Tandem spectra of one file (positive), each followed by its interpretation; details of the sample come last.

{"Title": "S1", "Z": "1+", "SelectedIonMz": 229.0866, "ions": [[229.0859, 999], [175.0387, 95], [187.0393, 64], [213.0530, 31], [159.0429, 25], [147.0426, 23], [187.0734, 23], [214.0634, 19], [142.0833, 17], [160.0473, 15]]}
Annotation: Composition C14H13O3+; not identified further. Eluted at 26 s.
Annotated peaks: 229.0859 precursor | 213.0530 C13H9O3+ (CH4 lost) | 187.0393 C11H7O3+ (C3H6 lost) | 175.0387 C10H7O3+ (C4H6 lost) | 159.0429 C10H7O2+ (C4H6O lost)

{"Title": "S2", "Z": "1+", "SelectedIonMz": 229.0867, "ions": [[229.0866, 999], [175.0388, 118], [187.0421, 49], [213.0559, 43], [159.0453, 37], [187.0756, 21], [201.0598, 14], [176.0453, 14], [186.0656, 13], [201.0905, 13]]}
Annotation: Ion C14H13O3+, likely [M+H]+ of C14H12O3; structure open. Eluted at 57 s.
Annotated peaks: 229.0866 precursor | 213.0559 C13H9O3+ (CH4 lost) | 201.0905 C13H13O2+ (CO lost) | 187.0756 C12H11O2+ (C2H2O lost) | 175.0388 C10H7O3+ (C4H6 lost) | 159.0453 C10H7O2+ (C4H6O lost)
Chance of each structure for C14H12O3 [M+H]+: Seselin, CC1(C)C=Cc2c(ccc3ccc(=O)oc23)O1 0.19 | Xanthyletin, CC1(C)C=Cc2cc3ccc(=O)oc3cc2O1 0.11 | other 0.70

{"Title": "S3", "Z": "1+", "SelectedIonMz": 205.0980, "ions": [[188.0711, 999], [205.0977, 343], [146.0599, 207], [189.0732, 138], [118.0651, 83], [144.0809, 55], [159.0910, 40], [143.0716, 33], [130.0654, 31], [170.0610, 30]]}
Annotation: [M+H]+ of Tryptophan (C11H12N2O2); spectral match. NC(Cc1c[nH]c2ccccc12)C(=O)O The spectrum does not separate it from O=C(O)CNCc1c[nH]c2ccccc12. Eluted at 79 s.
Annotated peaks: 205.0977 precursor | 188.0711 C11H10NO2+ (NH3 lost) | 170.0610 C11H8NO+ (H2O + NH3 lost) | 159.0910 C10H11N2+ (CH2O2 lost) | 146.0599 C9H8NO+ (C2H5NO lost) | 144.0809 C10H10N+ (CH3NO2 lost) | 118.0651 C8H8N+ (C3H5NO2 lost)

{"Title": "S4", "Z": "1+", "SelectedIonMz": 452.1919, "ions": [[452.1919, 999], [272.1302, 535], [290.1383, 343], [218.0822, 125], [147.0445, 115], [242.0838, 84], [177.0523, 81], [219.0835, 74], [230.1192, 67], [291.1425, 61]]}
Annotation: Ion C22H30NO9+, likely [M+H]+ of C22H29NO9; structure open. Eluted at 92 s.
Annotated peaks: 452.1919 precursor | 290.1383 C16H20NO4+ (C6H10O5 lost) | 272.1302 C16H18NO3+ (C6H12O6 lost) | 230.1192 C14H16NO2+ | 218.0822 C12H12NO3+ | 147.0445 C9H7O2+

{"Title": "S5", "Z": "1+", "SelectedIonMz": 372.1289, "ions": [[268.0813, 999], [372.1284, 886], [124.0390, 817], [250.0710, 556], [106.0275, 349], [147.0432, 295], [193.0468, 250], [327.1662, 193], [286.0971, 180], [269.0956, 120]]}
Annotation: Ion C16H22NO9+, likely [M+H]+ of C16H21NO9; structure open. Eluted at 102 s.
Annotated peaks: 372.1284 precursor | 268.0813 C12H14NO6+ (C4H8O3 lost) | 250.0710 C12H12NO5+ (C4H10O4 lost) | 147.0432 C9H7O2+ | 124.0390 C6H6NO2+ | 106.0275 C6H4NO+
Chance of each structure for C16H21NO9 [M+H]+: CC(C)(OC1OC(COC(=O)c2cccnc2)C(O)C(O)C1O)C(=O)O (in silico) 0.13 | other 0.87

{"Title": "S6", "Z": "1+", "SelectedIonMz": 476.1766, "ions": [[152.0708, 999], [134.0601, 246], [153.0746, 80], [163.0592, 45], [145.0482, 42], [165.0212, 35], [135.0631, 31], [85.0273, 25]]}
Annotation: Composition C20H30NO12+; not identified further. Eluted at 120 s.
Annotated peaks: 163.0592 C6H11O5+ | 152.0708 C8H10NO2+ | 145.0482 C6H9O4+ | 134.0601 C8H8NO+

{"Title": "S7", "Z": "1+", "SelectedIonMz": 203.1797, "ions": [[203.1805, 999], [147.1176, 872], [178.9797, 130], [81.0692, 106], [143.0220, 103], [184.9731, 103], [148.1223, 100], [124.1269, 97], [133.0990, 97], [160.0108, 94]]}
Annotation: Composition C15H23+; not identified further. Eluted at 121 s.
Annotated peaks: 203.1805 precursor | 147.1176 C11H15+ (C4H8 lost) | 81.0692 C6H9+ (C9H14 lost)

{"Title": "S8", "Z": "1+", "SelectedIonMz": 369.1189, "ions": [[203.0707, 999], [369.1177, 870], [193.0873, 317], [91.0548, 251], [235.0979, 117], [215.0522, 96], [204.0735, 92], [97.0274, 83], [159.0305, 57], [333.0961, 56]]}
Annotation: Composition C17H21O9+; not identified further. Eluted at 126 s.
Annotated peaks: 369.1177 precursor | 333.0961 C17H17O7+ (2 H2O lost) | 235.0979 C13H15O4+ (C4H6O5 lost) | 203.0707 C12H11O3+ (C5H10O6 lost) | 193.0873 C11H13O3+ (C6H8O6 lost) | 97.0274 C5H5O2+ | 91.0548 C7H7+

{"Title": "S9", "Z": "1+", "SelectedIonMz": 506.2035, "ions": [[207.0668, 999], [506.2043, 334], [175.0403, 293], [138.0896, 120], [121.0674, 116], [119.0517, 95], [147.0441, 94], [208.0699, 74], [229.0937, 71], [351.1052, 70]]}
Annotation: Composition C25H32NO10+; not identified further. Eluted at 136 s.
Annotated peaks: 506.2043 precursor | 351.1052 C17H19O8+ (C8H13NO2 lost) | 229.0937 C7H17O8+ | 207.0668 C11H11O4+ | 175.0403 C10H7O3+ | 147.0441 C9H7O2+

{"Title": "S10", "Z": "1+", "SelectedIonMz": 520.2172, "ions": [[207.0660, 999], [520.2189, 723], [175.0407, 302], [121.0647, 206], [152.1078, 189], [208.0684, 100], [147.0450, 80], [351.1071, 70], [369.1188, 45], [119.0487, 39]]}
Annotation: Ion C26H34NO10+, likely [M+H]+ of C26H33NO10; structure open. Eluted at 137 s.
Annotated peaks: 520.2189 precursor | 369.1188 C17H21O9+ (C9H13NO lost) | 351.1071 C17H19O8+ (C9H15NO2 lost) | 207.0660 C11H11O4+ | 152.1078 C9H14NO+ | 147.0450 C9H7O2+ | 121.0647 C8H9O+
Chance of each structure for C26H33NO10 [M+H]+: CNCCc1ccc(OC2OC(COC(=O)C=Cc3cc(OC)c(O)c(OC)c3)C(O)C(O)C2O)cc1 (in silico) 0.21 | other 0.79

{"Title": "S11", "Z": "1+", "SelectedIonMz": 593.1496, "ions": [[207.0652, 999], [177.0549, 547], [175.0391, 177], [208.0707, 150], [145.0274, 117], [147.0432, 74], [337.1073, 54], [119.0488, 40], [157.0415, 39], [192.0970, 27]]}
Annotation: Ion C27H29O15+, likely [M+H]+ of C27H28O15; structure open. Eluted at 143 s.
Annotated peaks: 337.1073 C20H17O5+ | 207.0652 C11H11O4+ | 177.0549 C10H9O3+ | 175.0391 C10H7O3+ | 147.0432 C9H7O2+ | 145.0274 C9H5O2+ | 119.0488 C8H7O+

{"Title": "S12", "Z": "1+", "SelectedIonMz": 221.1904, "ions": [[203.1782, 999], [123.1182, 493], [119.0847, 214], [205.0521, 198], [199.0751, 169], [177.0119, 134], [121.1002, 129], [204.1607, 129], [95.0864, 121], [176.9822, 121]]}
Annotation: Composition C15H25O+; not identified further. Eluted at 147 s.
Annotated peaks: 203.1782 C15H23+ (H2O lost) | 123.1182 C9H15+ (C6H10O lost) | 121.1002 C9H13+ (C6H12O lost) | 119.0847 C9H11+ (C6H14O lost) | 95.0864 C7H11+ (C8H14O lost)

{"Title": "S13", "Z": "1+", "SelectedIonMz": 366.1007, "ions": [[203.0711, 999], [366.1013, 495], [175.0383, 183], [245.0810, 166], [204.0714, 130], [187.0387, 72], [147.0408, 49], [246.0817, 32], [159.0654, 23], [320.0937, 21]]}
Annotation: Composition C17H20NO6S+; not identified further. Class: Coumarins and derivatives. Eluted at 148 s.
Annotated peaks: 366.1013 precursor | 245.0810 C14H13O4+ (C3H7NO2S lost) | 203.0711 C12H11O3+ (C5H9NO3S lost) | 187.0387 C11H7O3+ (C6H13NO3S lost) | 175.0383 C10H7O3+ (C7H13NO3S lost)

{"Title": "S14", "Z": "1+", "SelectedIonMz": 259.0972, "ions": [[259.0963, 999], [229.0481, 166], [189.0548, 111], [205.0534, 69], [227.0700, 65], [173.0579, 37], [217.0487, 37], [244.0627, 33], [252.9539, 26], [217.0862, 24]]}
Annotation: Composition C15H15O4+; not identified further. Eluted at 157 s.
Annotated peaks: 259.0963 precursor | 229.0481 C13H9O4+ (C2H6 lost) | 227.0700 C14H11O3+ (CH4O lost) | 217.0862 C13H13O3+ (C2H2O lost) | 217.0487 C12H9O4+ (C3H6 lost) | 189.0548 C11H9O3+ (C4H6O lost)
Chance of each structure for C15H14O4 [M+H]+: 5-Methoxyseselin, COc1cc2c(c3oc(=O)ccc13)C=CC(C)(C)O2 0.11 | Alloxanthoxyletin, COc1cc2oc(=O)ccc2c2c1C=CC(C)(C)O2 0.06 | other 0.83

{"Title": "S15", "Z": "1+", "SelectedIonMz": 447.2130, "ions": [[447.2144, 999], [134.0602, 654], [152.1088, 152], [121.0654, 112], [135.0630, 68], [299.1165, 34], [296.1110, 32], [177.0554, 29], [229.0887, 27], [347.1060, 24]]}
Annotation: Ion C23H31N2O7+, likely [M+H]+ of C23H30N2O7; structure open. Eluted at 161 s.
Annotated peaks: 447.2144 precursor | 299.1165 C20H15N2O+ (C3H16O6 lost) | 296.1110 C14H18NO6+ (C9H13NO lost) | 177.0554 C10H9O3+ | 134.0602 C8H8NO+ | 121.0654 C8H9O+
Chance of each structure for C23H30N2O7 [M+H]+: CNCCc1ccc(OC2OC(COC(=O)c3ccccc3NC)C(O)C(O)C2O)cc1 (in silico) 0.18 | other 0.82

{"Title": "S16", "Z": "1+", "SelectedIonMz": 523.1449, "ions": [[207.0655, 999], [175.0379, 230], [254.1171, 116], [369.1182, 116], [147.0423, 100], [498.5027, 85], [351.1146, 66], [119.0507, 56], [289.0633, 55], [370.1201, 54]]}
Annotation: Ion C24H27O13+, likely [M+H]+ of C24H26O13; structure open. Eluted at 185 s.
Annotated peaks: 369.1182 C17H21O9+ (C7H6O4 lost) | 207.0655 C11H11O4+ | 175.0379 C10H7O3+

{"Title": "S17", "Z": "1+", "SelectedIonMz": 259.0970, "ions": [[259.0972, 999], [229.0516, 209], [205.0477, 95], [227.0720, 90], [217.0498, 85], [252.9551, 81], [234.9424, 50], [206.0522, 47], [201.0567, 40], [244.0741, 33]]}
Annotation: Ion C15H15O4+, likely [M+H]+ of C15H14O4; structure open. Eluted at 188 s.
Annotated peaks: 259.0972 precursor | 229.0516 C13H9O4+ (C2H6 lost) | 227.0720 C14H11O3+ (CH4O lost) | 217.0498 C12H9O4+ (C3H6 lost) | 205.0477 C11H9O4+ (C4H6 lost)
Chance of each structure for C15H14O4 [M+H]+: Xanthoxyletin, COc1c2c(cc3oc(=O)ccc13)OC(C)(C)C=C2 0.24 | 5-Methoxyseselin, COc1cc2c(c3oc(=O)ccc13)C=CC(C)(C)O2 0.07 | other 0.69

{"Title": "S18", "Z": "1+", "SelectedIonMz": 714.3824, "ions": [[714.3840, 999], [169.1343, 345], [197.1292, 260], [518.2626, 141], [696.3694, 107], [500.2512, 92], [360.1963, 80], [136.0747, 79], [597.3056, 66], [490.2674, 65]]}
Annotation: Ion C35H52N7O9+, likely [M+H]+ of C35H51N7O9; structure open. Class: Carboxylic acids and derivatives. Eluted at 214 s.
Annotated peaks: 714.3840 precursor | 696.3694 C35H50N7O8+ (H2O lost) | 500.2512 C25H34N5O6+ | 197.1292 C10H17N2O2+ | 169.1343 C9H17N2O+
Chance of each structure for C35H51N7O9 [M+H]+: CC(C)C1NC(=O)C2CCCN2C(=O)C(C(C)C)NC(=O)C2CCCN2C(=O)C(C(C)O)NC(=O)CNC(=O)C(Cc2ccc(O)cc2)NC1=O (in silico) 0.21 | other 0.79

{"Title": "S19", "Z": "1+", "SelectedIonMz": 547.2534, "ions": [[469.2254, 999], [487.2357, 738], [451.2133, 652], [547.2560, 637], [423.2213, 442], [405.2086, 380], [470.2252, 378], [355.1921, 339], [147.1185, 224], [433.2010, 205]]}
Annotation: Composition C29H39O10+; not identified further. Eluted at 220 s.
Annotated peaks: 547.2560 precursor | 487.2357 C27H35O8+ (C2H4O2 lost) | 469.2254 C27H33O7+ (C2H6O3 lost) | 451.2133 C27H31O6+ (C2H8O4 lost) | 433.2010 C27H29O5+ (C2H10O5 lost) | 355.1921 C22H27O4+ (C7H12O6 lost)

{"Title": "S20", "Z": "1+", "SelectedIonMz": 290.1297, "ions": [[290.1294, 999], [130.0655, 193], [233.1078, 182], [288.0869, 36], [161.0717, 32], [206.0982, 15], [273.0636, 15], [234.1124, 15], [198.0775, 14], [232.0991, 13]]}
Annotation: Ion C18H16N3O+, likely [M+H]+ of C18H15N3O; structure open. Eluted at 228 s.
Annotated peaks: 290.1294 precursor | 233.1078 C16H13N2+ (C2H3NO lost) | 206.0982 C15H12N+ (C3H4N2O lost) | 161.0717 C9H9N2O+ (C9H7N lost) | 130.0655 C9H8N+ (C9H8N2O lost)

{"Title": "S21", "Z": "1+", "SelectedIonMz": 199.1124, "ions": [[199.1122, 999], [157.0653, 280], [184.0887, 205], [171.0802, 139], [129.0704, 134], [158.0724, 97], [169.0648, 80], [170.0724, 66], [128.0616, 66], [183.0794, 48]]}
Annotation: Composition C14H15O+; not identified further. Eluted at 276 s.
Annotated peaks: 199.1122 precursor | 183.0794 C13H11O+ (CH4 lost) | 171.0802 C12H11O+ (C2H4 lost) | 169.0648 C12H9O+ (C2H6 lost) | 157.0653 C11H9O+ (C3H6 lost) | 129.0704 C10H9+ (C4H6O lost)

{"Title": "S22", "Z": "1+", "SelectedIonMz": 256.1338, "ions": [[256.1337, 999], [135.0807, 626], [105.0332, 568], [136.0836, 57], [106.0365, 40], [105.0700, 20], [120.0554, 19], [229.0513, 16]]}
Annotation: Composition C16H18NO2+; not identified further. Eluted at 278 s.
Annotated peaks: 256.1337 precursor | 135.0807 C9H11O+ (C7H7NO lost) | 105.0332 C7H5O+ (C9H13NO lost)

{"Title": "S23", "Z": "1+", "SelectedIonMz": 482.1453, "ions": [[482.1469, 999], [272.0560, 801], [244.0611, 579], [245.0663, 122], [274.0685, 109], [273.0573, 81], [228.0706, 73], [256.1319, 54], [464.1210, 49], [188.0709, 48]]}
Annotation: Ion C25H24NO9+, likely [M+H]+ of C25H23NO9; structure open. Eluted at 280 s.
Annotated peaks: 482.1469 precursor | 272.0560 C14H10NO5+ | 256.1319 C16H18NO2+ | 244.0611 C13H10NO4+ | 228.0706 C6H14NO8+ | 188.0709 C11H10NO2+

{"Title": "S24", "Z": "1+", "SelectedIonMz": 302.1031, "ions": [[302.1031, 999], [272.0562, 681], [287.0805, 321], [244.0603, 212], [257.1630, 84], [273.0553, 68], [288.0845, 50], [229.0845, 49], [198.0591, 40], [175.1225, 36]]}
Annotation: Ion C16H16NO5+, likely [M+H]+ of C16H15NO5; structure open. Eluted at 284 s.
Annotated peaks: 302.1031 precursor | 272.0562 C14H10NO5+ (C2H6 lost) | 244.0603 C13H10NO4+ (C3H6O lost) | 229.0845 C14H13O3+ (C2H3NO2 lost)
Chance of each structure for C16H15NO5 [M+H]+: Citrusinine I, COc1cc(O)c2c(=O)c3cccc(O)c3n(C)c2c1OC 0.24 | Citpressine I, COc1cc(O)c2c(=O)c3ccc(O)c(OC)c3n(C)c2c1 0.10 | 1,5-dihydroxy-2,3-dimethoxy-10-methyl-9-acridone, COc1cc2c(c(O)c1OC)c(=O)c1cccc(O)c1n2C 0.09 | other 0.57

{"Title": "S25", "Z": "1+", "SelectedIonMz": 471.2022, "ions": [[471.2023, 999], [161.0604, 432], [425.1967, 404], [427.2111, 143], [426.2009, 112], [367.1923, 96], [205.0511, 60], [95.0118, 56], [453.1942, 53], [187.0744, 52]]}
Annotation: Tentative: Limonin (C26H30O8, [M+H]+), O1C(=O)C2OC23C(C)(CCC2C45COC(=O)CC4OC(C)(C)C5CC(=O)C23C)C1c1ccoc1, or a close isomer. Eluted at 291 s.
Annotated peaks: 471.2023 precursor | 453.1942 C26H29O7+ (H2O lost) | 427.2111 C25H31O6+ (CO2 lost) | 425.1967 C25H29O6+ (CH2O2 lost) | 367.1923 C23H27O4+ (C3H4O4 lost) | 205.0511 C11H9O4+ | 187.0744 C12H11O2+ | 161.0604 C10H9O2+ | 95.0118 C5H3O2+

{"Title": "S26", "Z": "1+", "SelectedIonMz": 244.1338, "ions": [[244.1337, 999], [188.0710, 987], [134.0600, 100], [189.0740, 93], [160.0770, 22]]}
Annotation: Ion C15H18NO2+, likely [M+H]+ of C15H17NO2; structure open. Eluted at 292 s.
Annotated peaks: 244.1337 precursor | 188.0710 C11H10NO2+ (C4H8 lost) | 134.0600 C8H8NO+ (C7H10O lost)
Chance of each structure for C15H17NO2 [M+H]+: Cn1c(=O)c2c(c3ccccc31)OC(C)(C)CC2 0.20 | other 0.80

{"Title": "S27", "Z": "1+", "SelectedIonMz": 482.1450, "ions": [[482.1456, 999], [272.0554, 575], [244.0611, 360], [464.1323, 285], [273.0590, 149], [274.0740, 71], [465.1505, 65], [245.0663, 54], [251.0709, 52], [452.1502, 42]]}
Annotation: Ion C25H24NO9+, likely [M+H]+ of C25H23NO9; structure open. Eluted at 304 s.
Annotated peaks: 482.1456 precursor | 464.1323 C25H22NO8+ (H2O lost) | 272.0554 C14H10NO5+ | 251.0709 C16H11O3+ | 244.0611 C13H10NO4+

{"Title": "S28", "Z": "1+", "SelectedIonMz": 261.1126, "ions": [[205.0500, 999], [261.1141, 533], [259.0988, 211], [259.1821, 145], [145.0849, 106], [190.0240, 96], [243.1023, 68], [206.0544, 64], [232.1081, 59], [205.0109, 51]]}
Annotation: Ion C15H17O4+, likely [M+H]+ of C15H16O4; structure open. Eluted at 309 s.
Annotated peaks: 261.1141 precursor | 243.1023 C15H15O3+ (H2O lost) | 205.0500 C11H9O4+ (C4H8 lost) | 145.0849 C7H13O3+ (C8H4O lost)

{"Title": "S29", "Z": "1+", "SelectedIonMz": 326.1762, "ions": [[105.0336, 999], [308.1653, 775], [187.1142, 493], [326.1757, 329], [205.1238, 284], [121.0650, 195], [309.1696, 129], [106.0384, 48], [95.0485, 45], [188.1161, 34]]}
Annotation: Ion C20H24NO3+, likely [M+H]+ of C20H23NO3; structure open. Eluted at 321 s.
Annotated peaks: 326.1757 precursor | 308.1653 C20H22NO2+ (H2O lost) | 205.1238 C13H17O2+ (C7H7NO lost) | 121.0650 C8H9O+ | 105.0336 C7H5O+ | 95.0485 C6H7O+

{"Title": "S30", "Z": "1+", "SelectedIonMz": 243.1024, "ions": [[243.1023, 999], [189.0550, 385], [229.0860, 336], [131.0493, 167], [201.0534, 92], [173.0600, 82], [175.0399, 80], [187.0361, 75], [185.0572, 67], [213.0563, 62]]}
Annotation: Composition C15H15O3+; not identified further. Eluted at 326 s.
Annotated peaks: 243.1023 precursor | 229.0860 C14H13O3+ (CH2 lost) | 213.0563 C13H9O3+ (C2H6 lost) | 201.0534 C12H9O3+ (C3H6 lost) | 189.0550 C11H9O3+ (C4H6 lost) | 175.0399 C10H7O3+ (C5H8 lost) | 173.0600 C11H9O2+ (C4H6O lost) | 131.0493 C9H7O+ (C6H8O2 lost)

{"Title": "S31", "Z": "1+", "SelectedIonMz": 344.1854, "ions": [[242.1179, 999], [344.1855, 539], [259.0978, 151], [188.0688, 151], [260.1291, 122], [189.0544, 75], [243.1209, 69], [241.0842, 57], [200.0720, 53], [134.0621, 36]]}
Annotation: Composition C20H26NO4+; not identified further. Class: Quinolines and derivatives. Eluted at 333 s.
Annotated peaks: 344.1855 precursor | 260.1291 C15H18NO3+ (C5H8O lost) | 259.0978 C15H15O4+ (C5H11N lost) | 242.1179 C15H16NO2+ (C5H10O2 lost) | 241.0842 C15H13O3+ (C5H13NO lost) | 200.0720 C12H10NO2+ (C8H16O2 lost) | 189.0544 C11H9O3+ (C9H17NO lost)

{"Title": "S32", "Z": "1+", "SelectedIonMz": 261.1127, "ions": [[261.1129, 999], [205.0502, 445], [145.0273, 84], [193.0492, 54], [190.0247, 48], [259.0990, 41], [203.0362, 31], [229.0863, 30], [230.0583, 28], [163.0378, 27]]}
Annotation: Ion C15H17O4+, likely [M+H]+ of C15H16O4; structure open. Class: Coumarins and derivatives. Eluted at 333 s.
Annotated peaks: 261.1129 precursor | 229.0863 C14H13O3+ (CH4O lost) | 205.0502 C11H9O4+ (C4H8 lost) | 193.0492 C10H9O4+ (C5H8 lost) | 163.0378 C9H7O3+ (C6H10O lost) | 145.0273 C9H5O2+ (C6H12O2 lost)
Chance of each structure for C15H16O4 [M+H]+: 8-hydroxy-7-methoxy-6-(3-methylbut-2-enyl)chromen-2-one, COc1c(CC=C(C)C)cc2ccc(=O)oc2c1O 0.23 | other 0.77

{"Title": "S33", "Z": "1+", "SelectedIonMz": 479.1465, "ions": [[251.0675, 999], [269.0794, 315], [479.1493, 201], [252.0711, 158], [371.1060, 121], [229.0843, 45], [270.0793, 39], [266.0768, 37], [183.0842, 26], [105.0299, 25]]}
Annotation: Composition C28H24NaO6+; not identified further. Eluted at 358 s.
Annotated peaks: 479.1493 precursor | 251.0675 C14H12NaO3+

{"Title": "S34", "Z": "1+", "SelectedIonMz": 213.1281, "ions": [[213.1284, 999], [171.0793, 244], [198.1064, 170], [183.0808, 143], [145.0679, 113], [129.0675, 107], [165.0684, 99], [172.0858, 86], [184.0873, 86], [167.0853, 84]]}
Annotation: Composition C15H17O+; not identified further. Eluted at 358 s.
Annotated peaks: 213.1284 precursor | 183.0808 C13H11O+ (C2H6 lost) | 171.0793 C12H11O+ (C3H6 lost) | 167.0853 C13H11+ (C2H6O lost) | 165.0684 C13H9+ (C2H8O lost)

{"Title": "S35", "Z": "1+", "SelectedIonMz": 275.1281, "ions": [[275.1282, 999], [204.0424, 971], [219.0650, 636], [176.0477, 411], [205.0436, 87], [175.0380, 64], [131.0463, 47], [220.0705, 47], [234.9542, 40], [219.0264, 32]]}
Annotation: [M+H]+ of C16H18O4. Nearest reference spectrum O-Methylcedrelopsin, COc1cc2ccc(=O)oc2c(CC=C(C)C)c1OC; the fit is partial, so an isomer is as likely. Eluted at 375 s.
Annotated peaks: 275.1282 precursor | 219.0650 C12H11O4+ (C4H8 lost)

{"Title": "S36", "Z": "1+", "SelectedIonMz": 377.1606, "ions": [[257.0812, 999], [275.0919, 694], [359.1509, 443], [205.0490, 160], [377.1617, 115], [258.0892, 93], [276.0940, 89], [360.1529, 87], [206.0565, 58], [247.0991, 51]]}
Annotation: Ion C20H25O7+, likely [M+H]+ of C20H24O7; structure open. Eluted at 381 s.
Annotated peaks: 377.1617 precursor | 359.1509 C20H23O6+ (H2O lost) | 275.0919 C15H15O5+ (C5H10O2 lost) | 257.0812 C15H13O4+ (C5H12O3 lost) | 205.0490 C11H9O4+ (C9H16O3 lost)

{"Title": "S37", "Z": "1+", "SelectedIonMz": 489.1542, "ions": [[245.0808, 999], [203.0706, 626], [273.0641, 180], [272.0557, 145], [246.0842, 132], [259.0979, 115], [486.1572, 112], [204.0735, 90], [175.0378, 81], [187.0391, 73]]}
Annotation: Composition C28H25O8+; not identified further. Eluted at 385 s.
Annotated peaks: 259.0979 C15H15O4+ | 245.0808 C14H13O4+ | 203.0706 C12H11O3+ | 187.0391 C11H7O3+ | 175.0378 C10H7O3+

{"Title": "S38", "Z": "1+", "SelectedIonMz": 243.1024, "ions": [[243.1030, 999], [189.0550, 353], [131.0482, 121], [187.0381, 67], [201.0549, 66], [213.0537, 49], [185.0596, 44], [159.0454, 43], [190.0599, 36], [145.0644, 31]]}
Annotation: Composition C15H15O3+; not identified further. Eluted at 391 s.
Annotated peaks: 243.1030 precursor | 213.0537 C13H9O3+ (C2H6 lost) | 201.0549 C12H9O3+ (C3H6 lost) | 189.0550 C11H9O3+ (C4H6 lost) | 187.0381 C11H7O3+ (C4H8 lost) | 185.0596 C12H9O2+ (C3H6O lost) | 159.0454 C10H7O2+ (C5H8O lost) | 145.0644 C10H9O+ (C5H6O2 lost) | 131.0482 C9H7O+ (C6H8O2 lost)

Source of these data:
Organism: Citrus sinensis
Instrument: maXis 4G
Preparation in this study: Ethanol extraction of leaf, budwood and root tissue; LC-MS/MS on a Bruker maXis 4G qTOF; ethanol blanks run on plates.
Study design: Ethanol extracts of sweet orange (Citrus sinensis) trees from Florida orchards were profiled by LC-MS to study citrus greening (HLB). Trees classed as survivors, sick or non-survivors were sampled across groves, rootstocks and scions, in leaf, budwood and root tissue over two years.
Setting: orchard grove
Extract: ethanol
Strain: Parson Brown scion
Material: Roots
Health: Sick
Genotype: rootstock Sour Orange
Disease rating: 4
Study: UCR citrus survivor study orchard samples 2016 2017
